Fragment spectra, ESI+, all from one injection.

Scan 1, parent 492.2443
strong (>30%): 81.071 [C6H9+] 85.029 [C4H5O2+] 95.050 [C6H7O+] 105.070 [C8H9+] 107.086 [C8H11+] 109.065 [C7H9O+] 109.102 [C8H13+] 121.102 [C9H13+] 127.039 [C6H7O3+] 133.101 [C10H13+] 173.133 [C13H17+] 191.143 [C13H19O+] 209.154 [C13H21O2+]
medium (5-30%): 93.070 [C7H9+]
Call: Ion C22H38NO11+, likely [M+NH4]+ of C22H34O11; structure open. Energy setting: 27.5.

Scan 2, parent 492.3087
strong (>30%): 58.066 [C3H8N+]
medium (5-30%): 67.055 [C5H7+] 76.076 [C3H10NO+] 337.274 [C21H37O3+ (loss of C3H10NO4P)]
weak (<5%): 81.071 [C6H9+] 95.086
Call: Ion C24H47NO7P+, likely [M+H]+ of C24H46NO7P; structure open. Likely class: Glycerophospholipids. Energy setting: 27.5.
Candidates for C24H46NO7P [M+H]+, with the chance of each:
- 0.16 CCCCCC=CCC=CCCCCCCCC(=O)OCC(O)COP(=O)(O)OCCNC (in silico)
- 0.06 CCCCCC=CCC=CCCCCCCCC(=O)OC(CO)COP(=O)(O)OCCNC (in silico)
- 0.78 not listed

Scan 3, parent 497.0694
strong (>30%): 163.039 [C9H7O3+ caffeoyl acylium] 173.006 [C4H6NaO6+] 185.021 [C9H6NaO3+] 335.037 [C13H12NaO9+ (loss of C9H6O3)]
medium (5-30%): 89.039 [C7H5+] 117.034 [C8H5O+] 135.044 [C8H7O2+] 145.029 [C9H5O2+]
weak (<5%): 497.066 [C22H18NaO12+ precursor]
Call: Chicoric acid, O=C(C=Cc1ccc(O)c(O)c1)OC(C(=O)O)C(OC(=O)C=Cc1ccc(O)c(O)c1)C(=O)O; C22H18O12, [M+Na]+. No standard was run. Likely class: Carboxylic acids and derivatives. Energy setting: 27.5.
Candidates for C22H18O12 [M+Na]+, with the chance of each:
- 0.92 Chicoric acid, O=C(C=Cc1ccc(O)c(O)c1)OC(C(=O)O)C(OC(=O)C=Cc1ccc(O)c(O)c1)C(=O)O
- 0.08 not listed

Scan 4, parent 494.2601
strong (>30%): 69.071 [C5H9+] 81.071 [C6H9+] 85.029 [C4H5O2+] 87.008 [C3H3O3+] 95.086 [C7H11+] 97.029 [C5H5O2+] 105.019 [C3H5O4+] 109.029 [C6H5O2+] 127.039 [C6H7O3+] 151.148 [C11H19+] 175.148 [C13H19+] 193.159 [C13H21O+] 211.169 [C13H23O2+] 231.050 [C9H11O7+]
Call: Ion C22H40NO11+, likely [M+NH4]+ of C22H36O11; structure open. Energy setting: 27.5.

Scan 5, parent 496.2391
strong (>30%): 299.149 [C15H23O6+ (loss of C6H15NO6)]
medium (5-30%): 55.055 [C4H7+] 83.086 [C6H11+] 91.055 [C7H7+] 93.070 [C7H9+] 99.008 [C4H3O3+] 105.070 [C8H9+] 109.029 [C6H5O2+] 133.101 [C10H13+] 151.112 [C10H15O+] 161.096 [C11H13O+] 179.106 [C11H15O2+] 189.091 [C12H13O2+] 225.112 [C12H17O4+]
Call: Ion C21H38NO12+, likely [M+NH4]+ of C21H34O12; structure open. Energy setting: 27.5.

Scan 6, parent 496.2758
strong (>30%): 71.050 [C4H7O+] 85.029 [C4H5O2+] 129.055 [C6H9O3+] 135.117 [C10H15+]
medium (5-30%): 81.071 [C6H9+] 83.050 [C5H7O+] 93.071 [C7H9+] 95.086 [C7H11+] 100.113 107.086 [C8H11+] 109.102 [C8H13+] 147.065 [C6H11O4+] 182.155 [C11H20NO+] 184.073 [C9H12O4+•]
Call: Ion formula C22H42NO11+; adduct and structure open. Energy setting: 27.5.

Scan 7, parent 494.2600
strong (>30%): 99.045 [C5H7O2+] 211.169 [C13H23O2+]
medium (5-30%): 71.050 [C4H7O+] 85.029 [C4H5O2+] 95.086 [C7H11+] 135.117 [C10H15+] 175.148 [C13H19+]
weak (<5%): 93.071 107.086 [C8H11+] 109.102 113.096 [C7H13O+] 133.101 147.044 193.159 [C13H21O+]
Call: Ion C22H40NO11+, likely [M+NH4]+ of C22H36O11; structure open. Energy setting: 27.5.

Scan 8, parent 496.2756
strong (>30%): 71.050 [C4H7O+] 83.050 [C5H7O+] 85.029 [C4H5O2+] 93.070 [C7H9+] 95.050 [C6H7O+] 107.086 [C8H11+] 129.055 [C6H9O3+] 135.117 [C10H15+] 153.127 [C10H17O+]
medium (5-30%): 69.071 [C5H9+] 81.071 [C6H9+] 95.086 [C7H11+] 109.102 [C8H13+] 147.065 [C6H11O4+]
Call: Ion C22H42NO11+, likely [M+NH4]+ of C22H38O11; structure open. Energy setting: 27.5.

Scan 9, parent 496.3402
strong (>30%): 184.073 [C5H15NO4P+]
medium (5-30%): 60.082 [C3H10N+] 86.097 [C5H12N+] 125.000 [C2H6O4P+]
weak (<5%): 496.339 [C24H51NO7P+ precursor]
Call: Lipid: LPC 16:0 (C24H50NO7P, [M+H]+). Energy setting: 27.5.

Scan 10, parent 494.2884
strong (>30%): 67.055 [C5H7+] 81.071 [C6H9+] 95.086 [C7H11+] 335.258 [C21H35O3+ (loss of C2H10NO5P)] 353.269 [C21H37O4+ (loss of C2H8NO4P)]
medium (5-30%): 55.055 [C4H7+] 69.071 [C5H9+] 71.086 [C5H11+] 79.055 [C6H7+] 91.055 [C7H7+] 93.070 [C7H9+] 99.081 [C6H11O+] 105.070 [C8H9+] 279.232 [C18H31O2+]
Call: Ion formula C23H45NO8P+; adduct and structure open. Likely class: Glycerophospholipids. Energy setting: 27.5.

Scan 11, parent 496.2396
strong (>30%): 127.112 [C8H15O+]
medium (5-30%): 71.050 [C4H7O+] 85.029 [C4H5O2+] 87.008 [C3H3O3+] 97.029 [C5H5O2+] 105.019 [C3H5O4+] 109.029 [C6H5O2+] 109.102 [C8H13+] 127.039 [C6H7O3+] 145.122 [C8H17O2+] 231.159 [C12H23O4+]
weak (<5%): 69.034 [C4H5O+] 81.034 [C5H5O+] 145.050 [C6H9O4+]
Call: Ion C21H38NO12+, likely [M+NH4]+ of C21H34O12; structure open. Energy setting: 27.5.

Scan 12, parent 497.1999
strong (>30%): 497.199 [C22H34NaO11+ precursor]
medium (5-30%): 95.050 [C6H7O+] 411.199 [C19H32NaO8+ (loss of C3H2O3)] 453.210 [C21H34NaO9+ (loss of CO2)]
weak (<5%): 227.053 229.035 231.136 245.064 [C8H14NaO7+] 249.147 [C13H22NaO3+] 271.044 [C9H12NaO8+] 289.053 [C9H14NaO9+] 435.200 [C21H32NaO8+ (loss of CH2O3)] 454.212 479.190 [C22H32NaO10+ (loss of H2O)]
Call: Ion C22H34NaO11+, likely [M+Na]+ of C22H34O11; structure open. Energy setting: 27.5.

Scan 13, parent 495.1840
strong (>30%): 495.184 [C22H32NaO11+ precursor]
medium (5-30%): 451.194 [C21H32NaO9+ (loss of CO2)]
weak (<5%): 93.070 [C7H9+] 151.075 [C9H11O2+] 163.039 [C9H7O3+] 227.054 [C8H12NaO6+] 229.121 [C13H18NaO2+] 245.063 [C8H14NaO7+] 247.131 [C13H20NaO3+] 271.042 [C9H12NaO8+] 289.053 [C9H14NaO9+] 299.149 [C15H23O6+ (loss of C7H9NaO5)] 409.184 [C19H30NaO8+ (loss of C3H2O3)] 452.199
Call: Ion C22H32NaO11+, likely [M+Na]+ of C22H32O11; structure open. Energy setting: 27.5.

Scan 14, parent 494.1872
strong (>30%): 71.050 [C4H7O+] 85.029 [C4H5O2+] 129.055 [C6H9O3+]
medium (5-30%): 57.034 [C3H5O+] 83.050 [C5H7O+] 111.045 [C6H7O2+] 147.065 [C6H11O4+] 151.039 [C8H7O3+] 169.050 [C8H9O4+]
weak (<5%): 73.029 75.045 [C3H7O2+] 125.060
Call: Ion C20H32NO13+, likely [M+NH4]+ of C20H28O13; structure open. Energy setting: 27.5.

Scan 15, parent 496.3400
strong (>30%): 86.097 [C5H12N+] 104.107 [C5H14NO+] 125.000 [C2H6O4P+] 184.074 [C5H15NO4P+] 496.340 [C24H51NO7P+ precursor]
medium (5-30%): 60.082 [C3H10N+] 71.074 478.330 [C24H49NO6P+ (loss of H2O)]
weak (<5%): 57.071 98.985 [H4O4P+]
Call: LPC 16:0, C24H50NO7P, [M+H]+; lysophosphatidylcholine by its class-specific fragments. Branching and the place of the chain on the backbone are not determined. Energy setting: 27.5.

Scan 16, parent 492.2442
strong (>30%): 81.071 [C6H9+] 85.029 [C4H5O2+] 95.050 [C6H7O+] 107.086 [C8H11+] 109.065 [C7H9O+] 109.102 [C8H13+] 127.039 [C6H7O3+] 133.101 [C10H13+] 153.091 [C9H13O2+] 173.133 [C13H17+] 191.143 [C13H19O+] 209.154 [C13H21O2+]
medium (5-30%): 105.070 [C8H9+] 149.132 [C11H17+]
Call: Ion C22H38NO11+, likely [M+NH4]+ of C22H34O11; structure open. Energy setting: 27.5.

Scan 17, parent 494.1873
strong (>30%): 95.050 [C6H7O+] 137.060 [C8H9O2+] 151.039 [C8H7O3+]
medium (5-30%): 69.034 [C4H5O+] 73.029 [C3H5O2+] 85.029 [C4H5O2+] 97.029 [C5H5O2+] 115.039 [C5H7O3+] 123.044 [C7H7O2+] 133.050 [C5H9O4+]
weak (<5%): 61.029
Call: Ion C20H32NO13+, likely [M+NH4]+ of C20H28O13; structure open. Likely class: Organooxygen compounds. Energy setting: 27.5.
Candidates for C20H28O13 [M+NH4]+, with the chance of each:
- 0.30 Primeverin, COC(=O)c1ccc(OC)cc1OC1OC(COC2OCC(O)C(O)C2O)C(O)C(O)C1O
- 0.09 Primulaverin, COC(=O)c1cc(OC)ccc1OC1OC(COC2OCC(O)C(O)C2O)C(O)C(O)C1O
- 0.61 not listed

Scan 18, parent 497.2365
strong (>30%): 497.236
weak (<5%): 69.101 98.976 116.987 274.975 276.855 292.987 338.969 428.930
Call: Not annotated. Energy setting: 27.5.

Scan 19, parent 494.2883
strong (>30%): 67.055 [C5H7+] 81.071 [C6H9+] 95.086 [C7H11+] 335.258 [C21H35O3+ (loss of C2H10NO5P)] 353.268 [C21H37O4+ (loss of C2H8NO4P)]
medium (5-30%): 55.055 [C4H7+] 71.086 [C5H11+] 79.055 [C6H7+] 91.055 [C7H7+] 93.070 [C7H9+] 99.081 [C6H11O+] 107.086 [C8H11+] 253.180 [C15H25O3+] 279.232 [C18H31O2+]
Call: Ion formula C23H45NO8P+; adduct and structure open. Likely class: Glycerophospholipids. Energy setting: 27.5.

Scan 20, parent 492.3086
strong (>30%): 184.073 [C5H15NO4P+]
medium (5-30%): 60.082 [C3H10N+] 86.097 [C5H12N+] 125.000 [C2H6O4P+]
weak (<5%): 104.108
Call: LPC 16:2, C24H46NO7P, [M+H]+; lysophosphatidylcholine by its class-specific fragments. The chain is known only by its carbons and double bonds. Energy setting: 27.5.

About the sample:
Species named by the depositors: Sagittaria trifolia
Mass spectrometer: Q Exactive
Title: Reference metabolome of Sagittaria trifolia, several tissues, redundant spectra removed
